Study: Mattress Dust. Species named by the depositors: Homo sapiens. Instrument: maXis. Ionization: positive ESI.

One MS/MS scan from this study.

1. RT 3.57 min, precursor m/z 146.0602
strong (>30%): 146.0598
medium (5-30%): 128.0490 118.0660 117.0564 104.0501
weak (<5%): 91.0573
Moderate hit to 4-Hydroxyquinoline, O=c1cc[nH]c2ccccc12; C9H7NO as [M+H]+. The formula is firmer than the structure. The spectrum does not separate it from 2-Hydroxyquinoline (O=c1ccc2ccccc2[nH]1). Class: Organoheterocyclic compounds / Quinolines and derivatives.
Peak assignments: m/z 104.0501 C7H6N+ loss of C2H2O; m/z 117.0564 C8H7N+•; m/z 128.0490 C9H6N+ loss of H2O; m/z 146.0598 precursor
